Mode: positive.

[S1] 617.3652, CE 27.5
- above 30% of base peak: 617.3644 [C33H54NaO9+ (precursor)]
- 5-30%: 333.2025 [C18H30NaO4+], 389.2295 [C21H34NaO5+]
- below 5%: 55.0551 [C4H7+], 67.0549 [C5H7+], 79.0548 [C6H7+], 81.0704 [C6H9+], 83.0860 [C6H11+], 85.0290 [C4H5O2+], 91.0548 [C7H7+], 93.0704 [C7H9+], 95.0497 [C6H7O+], 95.0859 [C7H11+], 105.0702 [C8H9+], 107.0858 [C8H11+], 119.0859 [C9H11+], 121.1012 [C9H13+], 133.1015 [C10H13+], 145.1013 [C11H13+], 221.1539 [C14H21O2+], 251.1255 [C12H20NaO4+], 307.1518 [C15H24NaO5+]
Annotation?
Ion C33H54NaO9+, likely [M+Na]+ of C33H54O9; structure open. Confidence 0.92.

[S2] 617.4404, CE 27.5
- above 30% of base peak: 55.0550 [C4H7+], 67.0549 [C5H7+], 79.0548 [C6H7+], 81.0705 [C6H9+], 83.0861 [C6H11+], 91.0547 [C7H7+], 93.0703 [C7H9+], 95.0496 [C6H7O+], 95.0859 [C7H11+], 105.0702 [C8H9+], 107.0858 [C8H11+], 119.0857 [C9H11+], 121.1012 [C9H13+], 133.1012 [C10H13+], 145.1011 [C11H13+], 149.0960 [C10H13O+], 223.1324 [C13H19O3+], 275.2005 [C18H27O2+], 293.2104 [C18H29O3+], 307.2264 [C19H31O3+], 599.4292 [C37H59O6+ loss of H2O]
- 5-30%: 131.0855 [C10H11+]
What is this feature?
Ion C37H61O7+, likely [M+H]+ of C37H60O7; structure open. Confidence 0.85.

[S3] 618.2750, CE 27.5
- above 30% of base peak: 193.0858 [C11H13O3+], 209.0805 [C11H13O4+], 211.0962 [C11H15O4+]
- 5-30%: 79.0547 [C6H7+], 91.0546 [C7H7+], 103.0545 [C8H7+], 105.0701 [C8H9+], 106.0415, 107.0496 [C7H7O+], 118.0416, 121.0286 [C7H5O2+], 121.0651 [C8H9O+], 133.0648 [C9H9O+], 137.0599 [C8H9O2+], 149.0596 [C9H9O2+], 150.0674 [C9H10O2+•], 151.0751 [C9H11O2+], 161.0594 [C10H9O2+], 165.0909 [C10H13O2+], 167.0702 [C9H11O3+], 177.0548 [C10H9O3+], 181.0857 [C10H13O3+]
Annotation?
Ion C28H44NO14+, likely [M+NH4]+ of C28H40O14; structure open. Confidence 0.99.

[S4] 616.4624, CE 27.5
- above 30% of base peak: 89.0602 [C4H9O2+], 133.0859 [C6H13O3+]
- 5-30%: 57.0707 [C4H9+], 71.0863 [C5H11+], 73.0655 [C4H9O+], 79.0547, 81.0704, 85.1017 [C6H13+], 87.0445 [C4H7O2+], 93.0702, 105.0703, 107.0856, 117.0911 [C6H13O2+], 119.0860, 121.1012, 167.1067, 177.1119 [C8H17O4+], 185.1897 [C12H25O+], 221.1559, 229.2166 [C14H29O2+]
- below 5%: 83.0859 [C6H11+], 91.0546
Which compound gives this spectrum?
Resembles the [M+NH4]+ spectrum of Polidocanol (CCCCCCCCCCCCOCCOCCOCCOCCOCCOCCOCCOCCOCCO, m/z 600.4681); the precursor differs by +O. Formula C30H62O11, [M+NH4]+. The link is tentative. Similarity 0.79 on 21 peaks.

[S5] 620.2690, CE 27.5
- above 30% of base peak: 105.0337 [C7H5O+], 620.2687 [C31H42NO12+ (precursor)]
- 5-30%: 95.0495 [C6H7O+], 560.2475 [C29H38NO10+ loss of C2H4O2]
- below 5%: 356.1486 [C20H22NO5+], 524.2262, 542.2361
What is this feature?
Ion C31H42NO12+, likely [M+H]+ of C31H41NO12; structure open. Likely class: Prenol lipids. Confidence 0.90.

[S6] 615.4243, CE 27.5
- above 30% of base peak: 55.0550 [C4H7+], 67.0549 [C5H7+], 79.0548 [C6H7+], 81.0704 [C6H9+], 91.0546 [C7H7+], 93.0703 [C7H9+], 95.0495 [C6H7O+], 95.0859 [C7H11+], 105.0701 [C8H9+], 107.0858 [C8H11+], 121.1012 [C9H13+], 123.0805 [C8H11O+], 291.1948 [C18H27O3+], 307.2262 [C19H31O3+]
- 5-30%: 97.1015 [C7H13+], 111.0442 [C6H7O2+], 119.0856 [C9H11+], 131.0853 [C10H11+], 163.1115 [C11H15O+], 189.1118 [C9H17O4+], 273.1844 [C18H25O2+], 615.4288 [C37H59O7+ (precursor)]
Annotation?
Formula only (level 4): C37H58O7, [M+H]+.

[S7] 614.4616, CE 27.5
- above 30% of base peak: 67.0549 [C5H7+], 69.0706 [C5H9+], 79.0548 [C6H7+], 81.0340 [C5H5O+], 81.0704 [C6H9+], 83.0861 [C6H11+], 89.0602, 91.0544 [C7H7+], 93.0702 [C7H9+], 95.0497 [C6H7O+], 95.0859 [C7H11+], 105.0702 [C8H9+], 107.0856 [C8H11+], 109.1014 [C8H13+], 119.0859 [C9H11+], 121.1013 [C9H13+], 133.1013 [C10H13+], 267.1587 [C15H23O4+], 337.2728 [C21H37O3+], 529.3896 [C33H53O5+ loss of CH11NO3]
- 5-30%: 55.0550 [C4H7+], 131.0856 [C10H11+]
Best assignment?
Ion C34H64NO8+, likely [M+NH4]+ of C34H60O8; structure open. Confidence 0.98.

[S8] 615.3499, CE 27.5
- above 30% of base peak: 615.3448
- 5-30%: 55.0550 [C4H7+], 67.0549 [C5H7+], 79.0548 [C6H7+], 81.0704 [C6H9+], 91.0547 [C7H7+], 93.0702 [C7H9+], 95.0860 [C7H11+], 105.0701 [C8H9+], 107.0857 [C8H11+], 109.0650 [C7H9O+], 119.0857 [C9H11+], 121.1013 [C9H13+], 131.0855 [C10H11+], 133.1010 [C10H13+], 143.0852 [C11H11+], 145.1011 [C11H13+], 149.0960 [C10H13O+], 163.1113 [C11H15O+], 167.1064 [C10H15O2+], 333.2031, 389.2294
Annotation?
Level 3: related to the [M+H]+ ion of carbenoxolone, CC1(C(=O)O)CCC2(C)CCC3(C)C(=CC(=O)C4C5(C)CCC(OC(=O)CCC(=O)O)C(C)(C)C5CCC43C)C2C1, with +CO2 (+43.9898 Da). So [M+H]+ of C35H50O9. Treat the relationship as a lead only.

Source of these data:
Source given for the study: Aconitum carmichaelii
Instrument: Q Exactive
Data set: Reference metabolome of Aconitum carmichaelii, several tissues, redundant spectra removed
